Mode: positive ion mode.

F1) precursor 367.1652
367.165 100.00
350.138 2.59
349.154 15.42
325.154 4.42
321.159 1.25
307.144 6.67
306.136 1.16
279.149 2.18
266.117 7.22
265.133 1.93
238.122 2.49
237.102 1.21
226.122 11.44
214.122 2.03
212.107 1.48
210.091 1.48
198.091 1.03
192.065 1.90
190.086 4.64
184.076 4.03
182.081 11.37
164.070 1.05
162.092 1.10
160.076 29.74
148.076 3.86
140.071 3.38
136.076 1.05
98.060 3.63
Likely formula C21H22N2O4 ([M+H]+, ion C21H23N2O4+). (p = 0.94). Retention time: 871 s.
Fragment ions: 367.165 = C21H23N2O4+ (precursor); 350.138 = C21H20NO4+ loss of NH3; 349.154 = C21H21N2O3+ loss of H2O; 325.154 = C19H21N2O3+ loss of C2H2O; 307.144 = C19H19N2O2+ loss of C2H4O2; 279.149 = C18H19N2O+ loss of C3H4O3; 266.117 = C17H16NO2+; 265.133 = C17H17N2O+; 238.122 = C16H16NO+; 237.102 = C15H13N2O+; 226.122 = C15H16NO+; 214.122 = C14H16NO+; 212.107 = C14H14NO+; 210.091 = C14H12NO+; 192.065 = C10H10NO3+; 190.086 = C11H12NO2+; 184.076 = C12H10NO+; 182.081 = C9H12NO3+; 160.076 = C10H10NO+; 148.076 = C9H10NO+; 140.071 = C7H10NO2+; 98.060 = C5H8NO+
Structure candidates for C21H22N2O4 [M+H]+, most likely first: 23% Speradine a, CC(=O)C1=C(O)C2C3C4C(=O)N(C)c5cccc(c54)CC3C(C)(C)N2C1=O; 77% none of these

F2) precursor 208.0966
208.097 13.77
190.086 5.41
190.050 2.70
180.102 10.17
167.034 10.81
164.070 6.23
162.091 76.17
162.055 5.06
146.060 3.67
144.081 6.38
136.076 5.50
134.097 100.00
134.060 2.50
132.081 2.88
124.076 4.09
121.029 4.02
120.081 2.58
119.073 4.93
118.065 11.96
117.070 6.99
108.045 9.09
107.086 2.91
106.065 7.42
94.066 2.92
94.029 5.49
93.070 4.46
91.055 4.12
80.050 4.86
The ion is C11H14NO3+. (p = 0.99). Retention time: 873 s.
Fragment ions: 208.097 = C11H14NO3+ (precursor); 190.086 = C11H12NO2+ loss of H2O; 180.102 = C10H14NO2+ loss of CO; 164.070 = C9H10NO2+ loss of C2H4O; 162.091 = C10H12NO+ loss of CH2O2; 162.055 = C9H8NO2+ loss of C2H6O; 144.081 = C10H10N+ loss of CH2O2 + H2O; 136.076 = C8H10NO+ loss of C3H4O2; 134.097 = C9H12N+ loss of C2H2O3; 124.076 = C7H10NO+ loss of C4H4O2; 121.029 = C7H5O2+ loss of C4H9NO; 118.065 = C8H8N+ loss of C3H6O3; 117.070 = C9H9+ loss of C2H5NO3; 108.045 = C6H6NO+; 106.065 = C7H8N+; 94.029 = C5H4NO+; 93.070 = C7H9+; 91.055 = C7H7+; 80.050 = C5H6N+
Structure candidates for C11H13NO3 [M+H]+, most likely first: 12% CC(C)C1C(=O)OCc2ccc(C=O)n21; 88% none of these

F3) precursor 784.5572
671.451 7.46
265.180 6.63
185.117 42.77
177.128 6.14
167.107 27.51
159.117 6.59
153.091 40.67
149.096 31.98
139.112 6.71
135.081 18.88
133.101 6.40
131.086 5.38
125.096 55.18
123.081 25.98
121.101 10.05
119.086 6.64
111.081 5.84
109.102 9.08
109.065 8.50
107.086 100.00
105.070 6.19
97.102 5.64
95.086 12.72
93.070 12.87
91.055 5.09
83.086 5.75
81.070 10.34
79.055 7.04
Likely formula C43H74O11 ([M+NH4]+, ion C43H78NO11+). (p = 0.94). Retention time: 882 s.
Fragment ions: 671.451 = C40H63O8+; 265.180 = C16H25O3+; 185.117 = C10H17O3+; 177.128 = C12H17O+; 167.107 = C10H15O2+; 159.117 = C12H15+; 153.091 = C9H13O2+; 149.096 = C10H13O+; 139.112 = C9H15O+; 135.081 = C9H11O+; 133.101 = C10H13+; 131.086 = C10H11+; 125.096 = C8H13O+; 123.081 = C8H11O+; 121.101 = C9H13+; 119.086 = C9H11+; 111.081 = C7H11O+; 109.102 = C8H13+; 109.065 = C7H9O+; 107.086 = C8H11+; 105.070 = C8H9+; 97.102 = C7H13+; 95.086 = C7H11+; 93.070 = C7H9+; 91.055 = C7H7+; 83.086 = C6H11+; 81.070 = C6H9+; 79.055 = C6H7+

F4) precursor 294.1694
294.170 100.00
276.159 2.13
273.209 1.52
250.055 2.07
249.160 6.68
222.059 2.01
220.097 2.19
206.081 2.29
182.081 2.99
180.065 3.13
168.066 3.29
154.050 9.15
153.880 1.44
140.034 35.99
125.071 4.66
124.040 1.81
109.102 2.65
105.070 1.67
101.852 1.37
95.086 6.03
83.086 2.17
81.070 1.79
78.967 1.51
The ion is C16H24NO4+. (p = 1.00). Retention time: 893 s.
Fragment ions: 294.170 = C16H24NO4+ (precursor); 220.097 = C12H14NO3+ loss of C4H10O; 206.081 = C11H12NO3+ loss of C5H12O; 182.081 = C9H12NO3+; 180.065 = C9H10NO3+; 168.066 = C8H10NO3+; 154.050 = C7H8NO3+; 140.034 = C6H6NO3+; 124.040 = C6H6NO2+; 109.102 = C8H13+; 105.070 = C8H9+; 95.086 = C7H11+; 83.086 = C6H11+; 81.070 = C6H9+

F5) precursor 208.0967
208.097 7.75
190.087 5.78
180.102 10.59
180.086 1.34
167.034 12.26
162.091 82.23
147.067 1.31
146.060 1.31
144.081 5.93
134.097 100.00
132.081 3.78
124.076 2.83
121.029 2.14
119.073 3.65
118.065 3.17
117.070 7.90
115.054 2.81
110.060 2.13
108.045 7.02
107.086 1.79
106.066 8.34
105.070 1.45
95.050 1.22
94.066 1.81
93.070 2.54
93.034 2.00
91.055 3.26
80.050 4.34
The ion is C11H14NO3+. (p = 0.99). Retention time: 898 s.
Fragment ions: 208.097 = C11H14NO3+ (precursor); 190.087 = C11H12NO2+ loss of H2O; 180.102 = C10H14NO2+ loss of CO; 162.091 = C10H12NO+ loss of CH2O2; 144.081 = C10H10N+ loss of CH2O2 + H2O; 134.097 = C9H12N+ loss of C2H2O3; 117.070 = C9H9+ loss of C2H5NO3; 108.045 = C6H6NO+; 106.066 = C7H8N+; 80.050 = C5H6N+
Structure candidates for C11H13NO3 [M+H]+, most likely first: 13% CC(C)C1C(=O)OCc2ccc(C=O)n21; 87% none of these

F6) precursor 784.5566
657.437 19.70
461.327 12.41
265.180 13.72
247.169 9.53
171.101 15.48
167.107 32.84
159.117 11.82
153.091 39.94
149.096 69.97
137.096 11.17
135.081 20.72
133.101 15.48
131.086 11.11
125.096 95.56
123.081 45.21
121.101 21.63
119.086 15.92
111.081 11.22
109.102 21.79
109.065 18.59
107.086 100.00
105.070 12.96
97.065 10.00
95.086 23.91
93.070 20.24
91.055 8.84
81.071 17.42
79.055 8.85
Likely formula C43H74O11 ([M+NH4]+, ion C43H78NO11+). (p = 0.90). Retention time: 907 s.
Fragment ions: 461.327 = C28H45O5+; 265.180 = C16H25O3+; 247.169 = C16H23O2+; 171.101 = C9H15O3+; 167.107 = C10H15O2+; 159.117 = C12H15+; 153.091 = C9H13O2+; 149.096 = C10H13O+; 137.096 = C9H13O+; 135.081 = C9H11O+; 133.101 = C10H13+; 131.086 = C10H11+; 125.096 = C8H13O+; 123.081 = C8H11O+; 121.101 = C9H13+; 119.086 = C9H11+; 111.081 = C7H11O+; 109.102 = C8H13+; 109.065 = C7H9O+; 107.086 = C8H11+; 105.070 = C8H9+; 97.065 = C6H9O+; 95.086 = C7H11+; 93.070 = C7H9+; 91.055 = C7H7+; 81.071 = C6H9+; 79.055 = C6H7+

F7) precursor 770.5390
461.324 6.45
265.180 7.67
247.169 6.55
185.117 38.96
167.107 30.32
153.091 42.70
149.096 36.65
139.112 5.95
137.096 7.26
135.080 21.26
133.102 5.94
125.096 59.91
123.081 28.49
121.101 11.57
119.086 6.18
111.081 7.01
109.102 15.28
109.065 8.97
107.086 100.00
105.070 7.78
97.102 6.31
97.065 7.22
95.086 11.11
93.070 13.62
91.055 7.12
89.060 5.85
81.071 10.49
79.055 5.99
Likely formula C42H72O11 ([M+NH4]+, ion C42H76NO11+). (p = 0.96). Retention time: 909 s.
Fragment ions: 265.180 = C16H25O3+; 247.169 = C16H23O2+; 185.117 = C10H17O3+; 167.107 = C10H15O2+; 153.091 = C9H13O2+; 149.096 = C10H13O+; 139.112 = C9H15O+; 137.096 = C9H13O+; 135.080 = C9H11O+; 133.102 = C10H13+; 125.096 = C8H13O+; 123.081 = C8H11O+; 121.101 = C9H13+; 119.086 = C9H11+; 111.081 = C7H11O+; 109.102 = C8H13+; 109.065 = C7H9O+; 107.086 = C8H11+; 105.070 = C8H9+; 97.102 = C7H13+; 97.065 = C6H9O+; 95.086 = C7H11+; 93.070 = C7H9+; 91.055 = C7H7+; 81.071 = C6H9+; 79.055 = C6H7+

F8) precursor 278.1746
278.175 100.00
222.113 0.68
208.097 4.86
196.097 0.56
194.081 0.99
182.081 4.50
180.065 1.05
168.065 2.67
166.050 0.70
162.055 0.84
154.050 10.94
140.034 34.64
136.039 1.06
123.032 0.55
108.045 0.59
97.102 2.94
Putatively 2-hydroxy-6,6a,8,10-tetramethyl-6,7,8,9,10,10a-hexahydroisochromeno[4,3-c]pyridin-1-one (C16H23NO3, [M+H]+): CC1CC(C)C2c3c(ccn(O)c3=O)OC(C)C2(C)C1. Retention time: 913 s.
Fragment ions: 278.175 = C16H24NO3+ (precursor); 222.113 = C12H16NO3+ loss of C4H8; 208.097 = C11H14NO3+ loss of C5H10; 194.081 = C10H12NO3+ loss of C6H12; 182.081 = C9H12NO3+ loss of C7H12; 180.065 = C9H10NO3+ loss of C7H14; 168.065 = C8H10NO3+; 166.050 = C8H8NO3+; 162.055 = C9H8NO2+; 154.050 = C7H8NO3+; 140.034 = C6H6NO3+; 136.039 = C7H6NO2+

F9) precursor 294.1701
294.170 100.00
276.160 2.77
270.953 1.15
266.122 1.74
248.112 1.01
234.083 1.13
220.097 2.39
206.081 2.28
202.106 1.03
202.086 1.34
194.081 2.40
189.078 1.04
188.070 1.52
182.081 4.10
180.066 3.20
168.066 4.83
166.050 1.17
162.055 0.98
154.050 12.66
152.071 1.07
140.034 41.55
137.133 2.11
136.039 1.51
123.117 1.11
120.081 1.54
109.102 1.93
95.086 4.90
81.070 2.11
The ion is C16H24NO4+. (p = 1.00). Retention time: 932 s.
Fragment ions: 294.170 = C16H24NO4+ (precursor); 276.160 = C16H22NO3+ loss of H2O; 220.097 = C12H14NO3+ loss of C4H10O; 206.081 = C11H12NO3+ loss of C5H12O; 194.081 = C10H12NO3+; 182.081 = C9H12NO3+; 180.066 = C9H10NO3+; 168.066 = C8H10NO3+; 154.050 = C7H8NO3+; 140.034 = C6H6NO3+; 137.133 = C10H17+; 109.102 = C8H13+; 95.086 = C7H11+; 81.070 = C6H9+

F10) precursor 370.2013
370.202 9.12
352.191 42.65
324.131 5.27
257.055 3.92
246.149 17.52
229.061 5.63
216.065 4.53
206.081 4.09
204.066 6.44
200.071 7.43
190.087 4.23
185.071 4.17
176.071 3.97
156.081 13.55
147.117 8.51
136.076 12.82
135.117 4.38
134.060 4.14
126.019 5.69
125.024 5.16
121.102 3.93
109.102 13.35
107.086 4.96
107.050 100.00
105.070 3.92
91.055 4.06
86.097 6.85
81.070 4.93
The ion is C22H28NO4+. (p = 1.00). Retention time: 934 s.
Fragment ions: 370.202 = C22H28NO4+ (precursor); 352.191 = C22H26NO3+ loss of H2O; 246.149 = C15H20NO2+; 216.065 = C12H10NO3+; 206.081 = C11H12NO3+; 204.066 = C11H10NO3+; 200.071 = C12H10NO2+; 190.087 = C11H12NO2+; 156.081 = C11H10N+; 147.117 = C11H15+; 136.076 = C8H10NO+; 135.117 = C10H15+; 134.060 = C8H8NO+; 126.019 = C5H4NO3+; 125.024 = C6H5O3+; 109.102 = C8H13+; 107.086 = C8H11+; 107.050 = C7H7O+; 91.055 = C7H7+; 86.097 = C5H12N+; 81.070 = C6H9+

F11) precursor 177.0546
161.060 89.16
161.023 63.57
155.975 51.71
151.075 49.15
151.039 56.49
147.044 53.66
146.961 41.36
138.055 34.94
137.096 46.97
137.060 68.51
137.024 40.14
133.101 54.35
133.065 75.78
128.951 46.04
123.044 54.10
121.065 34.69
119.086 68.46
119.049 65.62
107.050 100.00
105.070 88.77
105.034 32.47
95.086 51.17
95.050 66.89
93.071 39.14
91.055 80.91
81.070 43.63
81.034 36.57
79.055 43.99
The ion is C10H9O3+. (p = 1.00). Retention time: 936 s.
Fragment ions: 161.023 = C9H5O3+ loss of CH4; 151.039 = C8H7O3+ loss of C2H2; 147.044 = C9H7O2+ loss of CH2O; 137.024 = C7H5O3+ loss of C3H4; 133.065 = C9H9O+ loss of CO2; 123.044 = C7H7O2+ loss of C3H2O; 121.065 = C8H9O+ loss of C2O2; 119.049 = C8H7O+ loss of C2H2O2; 107.050 = C7H7O+ loss of C3H2O2; 105.070 = C8H9+ loss of C2O3; 105.034 = C7H5O+ loss of C3H4O2; 95.050 = C6H7O+ loss of C4H2O2; 93.071 = C7H9+ loss of C3O3; 91.055 = C7H7+ loss of C3H2O3; 81.034 = C5H5O+ loss of C5H4O2; 79.055 = C6H7+ loss of C4H2O3

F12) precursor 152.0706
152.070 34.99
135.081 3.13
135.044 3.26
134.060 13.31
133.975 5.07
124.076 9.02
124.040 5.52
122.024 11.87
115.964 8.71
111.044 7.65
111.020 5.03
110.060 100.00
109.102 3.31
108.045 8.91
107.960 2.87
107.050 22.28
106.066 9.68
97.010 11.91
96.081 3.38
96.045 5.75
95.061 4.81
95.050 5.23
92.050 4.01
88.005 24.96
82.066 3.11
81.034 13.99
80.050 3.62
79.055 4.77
The ion is C8H10NO2+. (p = 1.00). Retention time: 939 s.
Fragment ions: 152.070 = C8H10NO2+ (precursor); 134.060 = C8H8NO+ loss of H2O; 124.076 = C7H10NO+ loss of CO; 124.040 = C6H6NO2+ loss of C2H4; 122.024 = C6H4NO2+ loss of C2H6; 111.044 = C6H7O2+ loss of C2H3N; 110.060 = C6H8NO+ loss of C2H2O; 108.045 = C6H6NO+ loss of C2H4O; 107.050 = C7H7O+ loss of CH3NO; 106.066 = C7H8N+ loss of CH2O2; 96.045 = C5H6NO+ loss of C3H4O; 95.050 = C6H7O+ loss of C2H3NO; 92.050 = C6H6N+ loss of C2H4O2; 81.034 = C5H5O+ loss of C3H5NO; 79.055 = C6H7+ loss of C2H3NO2

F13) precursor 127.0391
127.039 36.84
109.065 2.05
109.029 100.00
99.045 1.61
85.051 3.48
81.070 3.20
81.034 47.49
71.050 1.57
The ion is C6H7O3+. (p = 1.00). Retention time: 940 s.
Fragment ions: 127.039 = C6H7O3+ (precursor); 109.029 = C6H5O2+ loss of H2O; 81.034 = C5H5O+ loss of CH2O2

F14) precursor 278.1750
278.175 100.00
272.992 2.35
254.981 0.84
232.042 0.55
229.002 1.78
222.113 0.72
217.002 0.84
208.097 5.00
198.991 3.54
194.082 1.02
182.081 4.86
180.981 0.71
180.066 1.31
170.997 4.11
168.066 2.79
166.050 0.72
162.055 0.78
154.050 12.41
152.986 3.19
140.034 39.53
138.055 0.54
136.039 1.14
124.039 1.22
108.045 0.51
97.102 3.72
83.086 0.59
Tentative: 2-hydroxy-6,6a,8,10-tetramethyl-6,7,8,9,10,10a-hexahydroisochromeno[4,3-c]pyridin-1-one (C16H23NO3, [M+H]+), CC1CC(C)C2c3c(ccn(O)c3=O)OC(C)C2(C)C1, or a close isomer. Retention time: 941 s.
Fragment ions: 278.175 = C16H24NO3+ (precursor); 222.113 = C12H16NO3+ loss of C4H8; 208.097 = C11H14NO3+ loss of C5H10; 194.082 = C10H12NO3+ loss of C6H12; 182.081 = C9H12NO3+ loss of C7H12; 180.066 = C9H10NO3+ loss of C7H14; 168.066 = C8H10NO3+; 166.050 = C8H8NO3+; 162.055 = C9H8NO2+; 154.050 = C7H8NO3+; 140.034 = C6H6NO3+; 136.039 = C7H6NO2+

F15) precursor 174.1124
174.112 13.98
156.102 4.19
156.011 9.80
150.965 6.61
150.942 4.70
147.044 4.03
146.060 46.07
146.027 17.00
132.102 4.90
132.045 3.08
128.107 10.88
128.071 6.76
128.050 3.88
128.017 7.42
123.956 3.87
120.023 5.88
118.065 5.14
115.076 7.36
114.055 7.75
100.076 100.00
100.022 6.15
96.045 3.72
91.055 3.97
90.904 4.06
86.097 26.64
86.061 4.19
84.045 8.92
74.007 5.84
Likely formula C8H15NO3 ([M+H]+, ion C8H16NO3+). (p = 0.94). Retention time: 942 s.
Fragment ions: 174.112 = C8H16NO3+ (precursor); 156.102 = C8H14NO2+ loss of H2O; 132.102 = C6H14NO2+ loss of C2H2O; 128.107 = C7H14NO+ loss of CH2O2; 128.071 = C6H10NO2+ loss of C2H6O; 115.076 = C6H11O2+ loss of C2H5NO; 114.055 = C5H8NO2+ loss of C3H8O; 100.076 = C5H10NO+ loss of C3H6O2; 86.097 = C5H12N+ loss of C3H4O3; 86.061 = C4H8NO+ loss of C4H8O2; 84.045 = C4H6NO+ loss of C4H10O2

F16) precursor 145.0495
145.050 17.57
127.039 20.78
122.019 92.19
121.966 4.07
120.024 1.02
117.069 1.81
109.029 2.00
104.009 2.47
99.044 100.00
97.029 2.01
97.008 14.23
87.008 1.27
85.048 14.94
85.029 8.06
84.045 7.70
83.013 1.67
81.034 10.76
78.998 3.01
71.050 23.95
The ion is C6H9O4+. (p = 1.00). Retention time: 946 s.
Fragment ions: 145.050 = C6H9O4+ (precursor); 127.039 = C6H7O3+ loss of H2O; 99.044 = C5H7O2+ loss of CH2O2; 85.029 = C4H5O2+ loss of C2H4O2; 81.034 = C5H5O+ loss of CH2O2 + H2O; 71.050 = C4H7O+ loss of C2H2O3

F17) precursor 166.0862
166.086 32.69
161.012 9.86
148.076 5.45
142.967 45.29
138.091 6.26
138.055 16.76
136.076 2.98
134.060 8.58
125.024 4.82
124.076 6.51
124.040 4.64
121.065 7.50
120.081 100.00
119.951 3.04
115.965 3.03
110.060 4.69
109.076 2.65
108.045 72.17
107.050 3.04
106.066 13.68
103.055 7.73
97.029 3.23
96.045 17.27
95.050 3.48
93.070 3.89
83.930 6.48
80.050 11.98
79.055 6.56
Likely formula C9H11NO2 ([M+H]+, ion C9H12NO2+). (p = 0.95). Retention time: 951 s.
Fragment ions: 166.086 = C9H12NO2+ (precursor); 148.076 = C9H10NO+ loss of H2O; 138.091 = C8H12NO+ loss of CO; 138.055 = C7H8NO2+ loss of C2H4; 134.060 = C8H8NO+ loss of CH4O; 124.076 = C7H10NO+ loss of C2H2O; 124.040 = C6H6NO2+ loss of C3H6; 121.065 = C8H9O+ loss of CH3NO; 120.081 = C8H10N+ loss of CH2O2; 110.060 = C6H8NO+ loss of C3H4O; 108.045 = C6H6NO+ loss of C3H6O; 106.066 = C7H8N+ loss of C2H4O2; 103.055 = C8H7+ loss of CH5NO2; 96.045 = C5H6NO+ loss of C4H6O; 80.050 = C5H6N+ loss of C4H6O2; 79.055 = C6H7+ loss of C3H5NO2
Structure candidates for C9H11NO2 [M+H]+, most likely first: 32% Phenylalanine, NC(Cc1ccccc1)C(=O)O; 68% none of these

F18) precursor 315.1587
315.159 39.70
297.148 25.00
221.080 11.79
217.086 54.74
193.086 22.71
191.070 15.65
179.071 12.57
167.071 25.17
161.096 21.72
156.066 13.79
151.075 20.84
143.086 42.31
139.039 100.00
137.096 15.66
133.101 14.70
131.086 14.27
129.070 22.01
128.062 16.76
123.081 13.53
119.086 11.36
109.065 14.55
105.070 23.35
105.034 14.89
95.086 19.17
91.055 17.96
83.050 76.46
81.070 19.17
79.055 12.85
The ion is C19H23O4+. (p = 0.99). Retention time: 952 s.
Fragment ions: 315.159 = C19H23O4+ (precursor); 297.148 = C19H21O3+ loss of H2O; 217.086 = C13H13O3+ loss of C6H10O; 193.086 = C11H13O3+; 191.070 = C11H11O3+; 179.071 = C10H11O3+; 167.071 = C9H11O3+; 161.096 = C11H13O+; 151.075 = C9H11O2+; 143.086 = C11H11+; 139.039 = C7H7O3+; 137.096 = C9H13O+; 133.101 = C10H13+; 131.086 = C10H11+; 129.070 = C10H9+; 128.062 = C10H8+•; 123.081 = C8H11O+; 119.086 = C9H11+; 109.065 = C7H9O+; 105.070 = C8H9+; 105.034 = C7H5O+; 95.086 = C7H11+; 91.055 = C7H7+; 83.050 = C5H7O+; 81.070 = C6H9+; 79.055 = C6H7+

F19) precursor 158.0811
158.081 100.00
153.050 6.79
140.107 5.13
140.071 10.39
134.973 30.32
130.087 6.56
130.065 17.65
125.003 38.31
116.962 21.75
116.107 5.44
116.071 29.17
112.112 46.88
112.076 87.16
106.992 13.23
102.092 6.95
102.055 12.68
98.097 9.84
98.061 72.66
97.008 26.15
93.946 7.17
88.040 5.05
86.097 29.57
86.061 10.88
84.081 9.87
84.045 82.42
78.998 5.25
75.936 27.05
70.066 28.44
The ion is C7H12NO3+. (p = 1.00). Retention time: 958 s.
Fragment ions: 158.081 = C7H12NO3+ (precursor); 140.071 = C7H10NO2+ loss of H2O; 130.087 = C6H12NO2+ loss of CO; 116.071 = C5H10NO2+ loss of C2H2O; 112.076 = C6H10NO+ loss of CH2O2; 102.092 = C5H12NO+ loss of C2O2; 102.055 = C4H8NO2+ loss of C3H4O; 98.061 = C5H8NO+ loss of C2H4O2; 88.040 = C3H6NO2+ loss of C4H6O; 86.097 = C5H12N+ loss of C2O3; 86.061 = C4H8NO+ loss of C3H4O2; 84.081 = C5H10N+ loss of C2H2O3; 84.045 = C4H6NO+ loss of C3H6O2; 70.066 = C4H8N+ loss of C3H4O3
Structure candidates for C7H11NO3 [M+H]+, most likely first: 24% Paramethadione, CCC1(C)OC(=O)N(C)C1=O; 76% none of these

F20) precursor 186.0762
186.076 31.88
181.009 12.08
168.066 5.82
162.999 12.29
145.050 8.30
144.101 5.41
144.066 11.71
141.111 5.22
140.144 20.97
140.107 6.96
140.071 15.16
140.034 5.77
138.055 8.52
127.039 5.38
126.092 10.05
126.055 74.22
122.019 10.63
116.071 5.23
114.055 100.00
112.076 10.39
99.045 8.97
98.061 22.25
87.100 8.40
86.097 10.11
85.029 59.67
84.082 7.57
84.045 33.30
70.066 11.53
The ion is C8H12NO4+. (p = 1.00). Retention time: 960 s.
Fragment ions: 186.076 = C8H12NO4+ (precursor); 168.066 = C8H10NO3+ loss of H2O; 145.050 = C6H9O4+ loss of C2H3N; 144.066 = C6H10NO3+ loss of C2H2O; 140.071 = C7H10NO2+ loss of CH2O2; 140.034 = C6H6NO3+ loss of C2H6O; 138.055 = C7H8NO2+ loss of CH4O2; 127.039 = C6H7O3+ loss of C2H5NO; 126.055 = C6H8NO2+ loss of C2H4O2; 116.071 = C5H10NO2+ loss of C3H2O2; 114.055 = C5H8NO2+ loss of C3H4O2; 112.076 = C6H10NO+ loss of C2H2O3; 99.045 = C5H7O2+ loss of C3H5NO2; 98.061 = C5H8NO+ loss of C3H4O3; 86.097 = C5H12N+ loss of C3O4; 85.029 = C4H5O2+; 84.082 = C5H10N+; 84.045 = C4H6NO+; 70.066 = C4H8N+

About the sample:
Study organism: Streptomyces
Instrument: Q Exactive
Sample metadata: extract: methanol; genotype: wild type
Data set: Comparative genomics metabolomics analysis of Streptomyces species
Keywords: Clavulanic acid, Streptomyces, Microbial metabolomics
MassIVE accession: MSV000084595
